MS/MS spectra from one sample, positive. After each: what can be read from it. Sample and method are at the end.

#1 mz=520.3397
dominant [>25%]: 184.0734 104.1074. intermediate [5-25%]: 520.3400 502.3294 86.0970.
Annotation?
Lipid: LPC 18:2 (C26H50NO7P, [M+H]+). Retention 8.2 min.
Assigned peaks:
86.0970 C5H12N+
104.1074 C5H14NO+
184.0734 C5H15NO4P+
502.3294 C26H49NO6P+ (H2O lost)
520.3400 precursor

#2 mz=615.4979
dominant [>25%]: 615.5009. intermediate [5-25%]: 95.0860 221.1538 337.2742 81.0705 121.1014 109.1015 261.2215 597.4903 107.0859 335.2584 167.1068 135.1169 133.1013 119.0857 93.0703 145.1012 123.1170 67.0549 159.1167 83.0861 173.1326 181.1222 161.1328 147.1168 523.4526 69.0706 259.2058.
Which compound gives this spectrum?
The ion is C39H67O5+. Class: Glycerolipids. Estimated probability 0.99. Retention 8.2 min.
Assigned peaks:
67.0549 C5H7+
69.0706 C5H9+
81.0705 C6H9+
83.0861 C6H11+
93.0703 C7H9+
95.0860 C7H11+
107.0859 C8H11+
109.1015 C8H13+
119.0857 C9H11+
121.1014 C9H13+
123.1170 C9H15+
133.1013 C10H13+
135.1169 C10H15+
145.1012 C11H13+
147.1168 C11H15+
159.1167 C12H15+
161.1328 C12H17+
167.1068 C10H15O2+
173.1326 C13H17+
181.1222 C11H17O2+
221.1538 C14H21O2+
259.2058 C18H27O+
261.2215 C18H29O+
335.2584 C21H35O3+
337.2742 C21H37O3+
523.4526 C36H59O2+ (C3H8O3 lost)
597.4903 C39H65O4+ (H2O lost)
615.5009 precursor

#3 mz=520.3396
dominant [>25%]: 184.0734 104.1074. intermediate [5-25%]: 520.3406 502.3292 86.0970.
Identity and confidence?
LPC 18:2, C26H50NO7P, [M+H]+; lysophosphatidylcholine by its class-specific fragments. Double-bond position and branching are not determined. Retention 8.3 min.
Assigned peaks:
86.0970 C5H12N+
104.1074 C5H14NO+
184.0734 C5H15NO4P+
502.3292 C26H49NO6P+ (H2O lost)
520.3406 precursor

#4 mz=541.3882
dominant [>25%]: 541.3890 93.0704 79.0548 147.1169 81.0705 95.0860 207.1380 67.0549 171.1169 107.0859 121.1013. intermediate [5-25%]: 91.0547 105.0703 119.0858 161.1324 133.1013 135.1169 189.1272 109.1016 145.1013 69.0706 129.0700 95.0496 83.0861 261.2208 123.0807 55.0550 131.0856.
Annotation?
The ion is C34H53O5+. Estimated probability 0.98. Retention 8.3 min.
Assigned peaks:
55.0550 C4H7+
67.0549 C5H7+
69.0706 C5H9+
79.0548 C6H7+
81.0705 C6H9+
83.0861 C6H11+
91.0547 C7H7+
93.0704 C7H9+
95.0496 C6H7O+
95.0860 C7H11+
105.0703 C8H9+
107.0859 C8H11+
109.1016 C8H13+
119.0858 C9H11+
121.1013 C9H13+
123.0807 C8H11O+
129.0700 C10H9+
131.0856 C10H11+
133.1013 C10H13+
135.1169 C10H15+
145.1013 C11H13+
147.1169 C11H15+
161.1324 C12H17+
171.1169 C13H15+
189.1272 C13H17O+
207.1380 C13H19O2+
261.2208 C18H29O+
541.3890 precursor

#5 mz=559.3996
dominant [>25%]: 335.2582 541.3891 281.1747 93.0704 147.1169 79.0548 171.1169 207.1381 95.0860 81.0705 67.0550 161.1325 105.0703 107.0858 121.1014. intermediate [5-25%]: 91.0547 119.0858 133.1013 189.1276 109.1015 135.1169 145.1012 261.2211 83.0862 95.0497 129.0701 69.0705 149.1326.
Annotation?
Tentative composition C34H55O6+. Estimated probability 0.81. Retention 8.3 min.
Assigned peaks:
67.0550 C5H7+
69.0705 C5H9+
79.0548 C6H7+
81.0705 C6H9+
83.0862 C6H11+
91.0547 C7H7+
93.0704 C7H9+
95.0497 C6H7O+
95.0860 C7H11+
105.0703 C8H9+
107.0858 C8H11+
109.1015 C8H13+
119.0858 C9H11+
121.1014 C9H13+
129.0701 C10H9+
133.1013 C10H13+
135.1169 C10H15+
145.1012 C11H13+
147.1169 C11H15+
149.1326 C11H17+
161.1325 C12H17+
171.1169 C13H15+
189.1276 C13H17O+
207.1381 C13H19O2+
261.2211 C18H29O+
281.1747 C16H25O4+
335.2582 C21H35O3+
541.3891 C34H53O5+ (H2O lost)

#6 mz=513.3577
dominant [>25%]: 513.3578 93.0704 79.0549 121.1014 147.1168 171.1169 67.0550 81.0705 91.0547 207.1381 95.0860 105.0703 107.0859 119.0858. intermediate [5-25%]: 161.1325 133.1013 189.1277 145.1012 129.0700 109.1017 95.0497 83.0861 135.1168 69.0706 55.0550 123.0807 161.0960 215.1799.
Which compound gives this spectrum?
The ion is C32H49O5+. Estimated probability 0.99. Retention 8.4 min.
Assigned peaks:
55.0550 C4H7+
67.0550 C5H7+
69.0706 C5H9+
79.0549 C6H7+
81.0705 C6H9+
83.0861 C6H11+
91.0547 C7H7+
93.0704 C7H9+
95.0497 C6H7O+
95.0860 C7H11+
105.0703 C8H9+
107.0859 C8H11+
109.1017 C8H13+
119.0858 C9H11+
121.1014 C9H13+
123.0807 C8H11O+
129.0700 C10H9+
133.1013 C10H13+
135.1168 C10H15+
145.1012 C11H13+
147.1168 C11H15+
161.0960 C11H13O+
161.1325 C12H17+
171.1169 C13H15+
189.1277 C13H17O+
207.1381 C13H19O2+
215.1799 C16H23+
513.3578 precursor

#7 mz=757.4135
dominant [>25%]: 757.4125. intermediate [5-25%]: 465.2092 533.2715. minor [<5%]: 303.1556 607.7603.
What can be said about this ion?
The ion is C40H62NaO12+. Estimated probability 0.94. Retention 8.5 min.
Assigned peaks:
465.2092 C22H34NaO9+
533.2715 C27H42NaO9+
757.4125 precursor

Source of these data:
Species named by the depositors: Viridiplantae
Instrument: Orbitrap Fusion
Study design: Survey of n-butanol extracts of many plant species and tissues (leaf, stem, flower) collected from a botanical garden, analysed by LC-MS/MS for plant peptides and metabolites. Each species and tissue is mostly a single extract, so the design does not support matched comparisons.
Setting: botanical garden, adult live plants
Project: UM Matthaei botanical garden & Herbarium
Tags: Plant peptides
MassIVE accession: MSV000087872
